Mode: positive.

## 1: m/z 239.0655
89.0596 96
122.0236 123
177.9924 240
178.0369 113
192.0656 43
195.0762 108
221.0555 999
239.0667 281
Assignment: Level 4: C10H10N2O5 | [M+H]+. RT 166 s.

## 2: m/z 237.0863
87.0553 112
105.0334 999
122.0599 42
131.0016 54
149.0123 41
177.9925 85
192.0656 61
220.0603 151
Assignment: Best ion formula, uncertain: C11H13N2O4+. (p = 0.72). RT 169 s.
Structure candidates for C11H12N2O4 [M+H]+, most likely first: 2-Benzoylamino-succinamic acid, NC(=O)CC(NC(=O)c1ccccc1)C(=O)O (21%); 4-amino-3-benzamido-4-oxobutanoic acid, NC(=O)C(CC(=O)O)NC(=O)c1ccccc1 (9%); O=C(O)CNC(=O)CNC(=O)c1ccccc1 (3%); something else (67%)

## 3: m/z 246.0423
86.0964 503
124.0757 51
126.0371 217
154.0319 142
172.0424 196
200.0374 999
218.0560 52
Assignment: C9H12NO5S+; most likely C9H11NO5S as [M+H]+. No structure assigned. Likely class: Carboxylic acids and derivatives. (p = 0.95). RT 172 s.

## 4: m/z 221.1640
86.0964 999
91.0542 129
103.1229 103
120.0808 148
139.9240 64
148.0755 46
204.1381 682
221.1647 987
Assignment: C13H21N2O+; most likely C13H20N2O as [M+H]+. No structure assigned. Likely class: Benzene and substituted derivatives. (p = 0.99). RT 176 s.
Structure candidates for C13H20N2O [M+H]+, most likely first: N-(5-aminopentyl)-2-phenylacetamide, NCCCCCNC(=O)Cc1ccccc1 (in silico) (23%); something else (77%)

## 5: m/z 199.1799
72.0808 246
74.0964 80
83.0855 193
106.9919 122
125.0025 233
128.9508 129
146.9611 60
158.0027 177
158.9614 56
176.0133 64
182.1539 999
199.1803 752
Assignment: Ion formula C11H23N2O+; adduct and structure open. (p = 0.95). RT 177 s.

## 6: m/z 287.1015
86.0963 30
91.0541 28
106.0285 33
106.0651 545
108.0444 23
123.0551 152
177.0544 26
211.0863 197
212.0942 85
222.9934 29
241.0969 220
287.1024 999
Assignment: C15H15N2O4+; most likely C15H14N2O4 as [M+H]+. No structure assigned. (p = 0.84). RT 179 s.
Structure candidates for C15H14N2O4 [M+H]+, most likely first: O=C(NC(c1ccccc1)C(O)C(=O)O)c1cccnc1 (in silico) (21%); something else (79%)

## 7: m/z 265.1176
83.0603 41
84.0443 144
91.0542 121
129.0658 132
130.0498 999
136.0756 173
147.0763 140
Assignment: [M+H]+, C13H16N2O4, C(CCC(=N)O)(N=C(O)Cc1ccccc1)C(=O)O, Phenylacetylglutamine [level 2] No standard was run, so an isomer is possible. Belongs to Organic acids and derivatives > Carboxylic acids and derivatives. RT 184 s.

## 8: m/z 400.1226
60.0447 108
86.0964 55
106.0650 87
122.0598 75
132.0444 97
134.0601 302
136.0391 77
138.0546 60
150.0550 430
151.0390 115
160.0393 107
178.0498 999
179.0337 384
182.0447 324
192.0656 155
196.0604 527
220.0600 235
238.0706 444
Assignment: Ion formula C17H22NO10+; adduct and structure open. (p = 1.00). RT 184 s.

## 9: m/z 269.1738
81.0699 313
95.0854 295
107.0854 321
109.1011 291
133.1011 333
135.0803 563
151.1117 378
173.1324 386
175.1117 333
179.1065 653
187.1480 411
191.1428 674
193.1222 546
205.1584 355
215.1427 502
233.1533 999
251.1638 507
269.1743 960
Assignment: Level 3: related to the [M+H]+ ion of Verrucarol, CC1=CC2OC3CC(O)C(C)(C2(CO)CC1)C31CO1, with +H2 (+2.0157 Da). (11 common, 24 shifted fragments) Formula C15H24O4, [M+H]+. Treat the relationship as a lead only. RT 188 s.

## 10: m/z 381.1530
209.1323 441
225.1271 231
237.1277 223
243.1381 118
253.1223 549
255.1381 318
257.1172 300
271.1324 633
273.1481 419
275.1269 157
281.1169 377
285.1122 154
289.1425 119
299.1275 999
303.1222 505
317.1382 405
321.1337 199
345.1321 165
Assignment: C19H25O8+; most likely C19H24O8 as [M+H]+. No structure assigned. (p = 0.91). RT 192 s.

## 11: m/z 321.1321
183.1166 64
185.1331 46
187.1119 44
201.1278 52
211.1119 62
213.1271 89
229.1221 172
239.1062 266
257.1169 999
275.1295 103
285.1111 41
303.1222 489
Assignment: Ion formula C17H21O6+; adduct and structure open. (p = 1.00) May be an in-source fragment of scan 10. RT 192 s.

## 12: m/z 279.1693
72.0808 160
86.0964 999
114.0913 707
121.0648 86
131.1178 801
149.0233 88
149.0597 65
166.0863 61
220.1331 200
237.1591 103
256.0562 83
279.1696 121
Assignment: C15H23N2O3+; most likely C15H22N2O3 as [M+H]+. No structure assigned. Likely class: Phenols. (p = 0.98). RT 194 s.
Structure candidates for C15H22N2O3 [M+H]+, most likely first: CC(=O)NCCCCNC(=O)CCc1ccccc1O (in silico) (13%); CC(=O)NCCCCNC(=O)CCc1ccc(O)cc1 (in silico) (3%); something else (84%)

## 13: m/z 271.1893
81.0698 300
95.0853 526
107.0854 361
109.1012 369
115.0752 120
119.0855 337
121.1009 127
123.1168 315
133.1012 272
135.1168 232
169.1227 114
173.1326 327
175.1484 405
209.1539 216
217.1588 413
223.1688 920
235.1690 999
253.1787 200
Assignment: C15H27O4+; most likely C15H26O4 as [M+H]+. No structure assigned. (p = 0.89). RT 196 s.
Structure candidates for C15H26O4 [M+H]+, most likely first: CC1CCC2C(C)(C)CC(C)(CO)C2(O)C1C(=O)O (5%); CC1(CO)C(O)CCC2(C)C1CCCC21OCCO1 (5%); something else (90%)

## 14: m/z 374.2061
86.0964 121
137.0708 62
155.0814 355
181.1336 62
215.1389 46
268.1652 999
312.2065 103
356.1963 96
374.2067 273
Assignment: Best ion formula, uncertain: C20H28N3O4+. Another ion of the same compound would help confirm this. (p = 0.79). RT 198 s.

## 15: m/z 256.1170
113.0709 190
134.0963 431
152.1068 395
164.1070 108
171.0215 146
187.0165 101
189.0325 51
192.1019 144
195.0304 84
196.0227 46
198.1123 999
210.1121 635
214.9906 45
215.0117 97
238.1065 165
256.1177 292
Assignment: C12H18NO5+; most likely C12H17NO5 as [M+H]+. No structure assigned. (p = 0.94). RT 205 s.

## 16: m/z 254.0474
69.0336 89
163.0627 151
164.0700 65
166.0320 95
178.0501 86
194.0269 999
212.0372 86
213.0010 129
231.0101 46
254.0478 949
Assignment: C11H12NO4S+; most likely C11H11NO4S as [M+H]+. No structure assigned. (p = 0.73). RT 205 s.

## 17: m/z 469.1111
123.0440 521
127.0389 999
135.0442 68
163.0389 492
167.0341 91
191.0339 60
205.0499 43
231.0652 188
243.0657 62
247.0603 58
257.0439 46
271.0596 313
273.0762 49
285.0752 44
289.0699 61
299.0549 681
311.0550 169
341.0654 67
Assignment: C24H21O10+; most likely C24H20O10 as [M+H]+. No structure assigned. Likely class: Flavonoids. (p = 0.92). RT 211 s.

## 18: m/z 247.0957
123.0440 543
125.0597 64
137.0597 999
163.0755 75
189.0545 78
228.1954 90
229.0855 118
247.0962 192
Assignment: C14H15O4+; most likely C14H14O4 as [M+H]+. No structure assigned. (p = 0.95). RT 214 s.
Structure candidates for C14H14O4 [M+H]+, most likely first: 5-[2-(3,5-dihydroxyphenyl)ethyl]benzene-1,3-diol, Oc1cc(O)cc(CCc2cc(O)cc(O)c2)c1 (14%); 4-[2-(3,5-dihydroxyphenyl)ethyl]benzene-1,3-diol, Oc1cc(O)cc(CCc2ccc(O)cc2O)c1 (10%); Oc1cc(O)cc(CCc2ccc(O)c(O)c2)c1 (8%); something else (68%)

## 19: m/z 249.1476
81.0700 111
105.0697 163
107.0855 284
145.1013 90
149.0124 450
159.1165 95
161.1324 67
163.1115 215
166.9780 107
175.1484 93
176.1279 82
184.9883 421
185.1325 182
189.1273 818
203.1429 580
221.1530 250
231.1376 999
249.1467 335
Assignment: Ion formula C15H21O3+; adduct and structure open. (p = 1.00). RT 217 s.

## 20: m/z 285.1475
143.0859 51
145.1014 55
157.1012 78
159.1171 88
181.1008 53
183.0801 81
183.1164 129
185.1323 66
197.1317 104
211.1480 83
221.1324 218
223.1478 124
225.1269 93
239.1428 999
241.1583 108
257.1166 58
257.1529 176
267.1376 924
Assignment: Ion formula C18H21O3+; adduct and structure open. (p = 1.00). RT 222 s.

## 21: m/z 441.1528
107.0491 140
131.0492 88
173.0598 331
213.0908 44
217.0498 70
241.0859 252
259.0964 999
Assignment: Best ion formula, uncertain: C24H25O8+. (p = 0.72). RT 223 s.

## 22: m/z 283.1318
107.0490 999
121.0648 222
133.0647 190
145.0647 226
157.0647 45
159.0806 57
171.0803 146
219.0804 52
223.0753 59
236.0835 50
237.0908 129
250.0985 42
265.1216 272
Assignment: Level 3: related to the [M+H-H2O]+ ion of Enterodiol, OCC(Cc1cccc(O)c1)C(CO)Cc1cccc(O)c1, with -H2 (-2.0157 Da). (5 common, 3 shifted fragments) Ion formula C18H19O3+. The link is tentative. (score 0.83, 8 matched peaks). RT 224 s.

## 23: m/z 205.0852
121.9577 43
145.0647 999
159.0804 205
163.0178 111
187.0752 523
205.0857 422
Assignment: Ion formula C12H13O3+; adduct and structure open. (p = 1.00). RT 228 s.

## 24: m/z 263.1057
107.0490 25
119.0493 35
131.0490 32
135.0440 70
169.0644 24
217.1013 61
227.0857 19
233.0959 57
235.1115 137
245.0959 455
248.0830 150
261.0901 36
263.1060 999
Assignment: Ion formula C18H15O2+; adduct and structure open. (p = 1.00). RT 229 s.

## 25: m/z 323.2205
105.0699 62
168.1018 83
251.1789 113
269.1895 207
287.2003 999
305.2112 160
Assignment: Ion formula C19H31O4+; adduct and structure open. (p = 1.00). RT 237 s.

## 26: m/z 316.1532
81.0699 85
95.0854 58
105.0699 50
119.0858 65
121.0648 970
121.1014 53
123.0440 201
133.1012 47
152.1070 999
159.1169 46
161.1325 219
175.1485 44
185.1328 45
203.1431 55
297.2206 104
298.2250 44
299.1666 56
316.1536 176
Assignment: C18H22NO4+; most likely C18H21NO4 as [M+H]+. No structure assigned. (p = 0.93). RT 241 s.
Structure candidates for C18H21NO4 [M+H]+, most likely first: CN(CCc1ccc(O)cc1)C(=O)CCc1ccc(O)c(O)c1 (in silico) (20%); something else (80%)

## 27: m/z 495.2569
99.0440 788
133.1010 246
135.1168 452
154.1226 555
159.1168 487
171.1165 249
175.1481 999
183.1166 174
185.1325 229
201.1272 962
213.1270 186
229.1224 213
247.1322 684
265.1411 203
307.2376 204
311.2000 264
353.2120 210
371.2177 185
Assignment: Ion formula C26H39O9+; adduct and structure open. (p = 0.92). RT 250 s.
Structure candidates for C26H38O9 [M+H]+, most likely first: fumigatonoid A, COC(=O)C1C(=O)C(C)(O)C23OOCC45CCC(=O)OC(C)(C)C4CCC(C)C5(CC2(C)C1C)O3 (10%); C=CC1(C)CC(=O)C2(O)C(C)(O1)C(OC(C)=O)C(OC(C)=O)C1C(C)(C)CCC(OC(C)=O)C12C (8%); something else (82%)

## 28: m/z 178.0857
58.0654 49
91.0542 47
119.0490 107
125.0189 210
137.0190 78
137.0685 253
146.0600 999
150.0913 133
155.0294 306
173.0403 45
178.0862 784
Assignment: Ion formula C10H12NO2+; adduct and structure open. (p = 0.97). RT 255 s.
Structure candidates for C10H11NO2 [M+H]+, most likely first: 3-(methoxymethyl)-1H-indol-5-ol, COCc1c[nH]c2ccc(O)cc12 (28%); something else (72%)

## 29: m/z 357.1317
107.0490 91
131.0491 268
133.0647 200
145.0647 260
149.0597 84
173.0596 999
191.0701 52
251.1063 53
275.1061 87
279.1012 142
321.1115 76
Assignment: Ion formula C20H21O6+; adduct and structure open. (p = 1.00). RT 262 s.

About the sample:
Source: Mandrillus sphinx
Instrument: Q Exactive
Preparation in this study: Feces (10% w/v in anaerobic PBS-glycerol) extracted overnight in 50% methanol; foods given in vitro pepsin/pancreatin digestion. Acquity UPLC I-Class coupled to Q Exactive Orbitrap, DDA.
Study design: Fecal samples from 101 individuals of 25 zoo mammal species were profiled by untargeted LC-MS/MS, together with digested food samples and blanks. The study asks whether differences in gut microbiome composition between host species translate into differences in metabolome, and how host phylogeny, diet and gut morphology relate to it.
Extract: 50% methanol
Method: LC-MS/MS, Q Exactive, DDA
Material: feces
Data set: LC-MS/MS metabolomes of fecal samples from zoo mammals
Tags: Feces
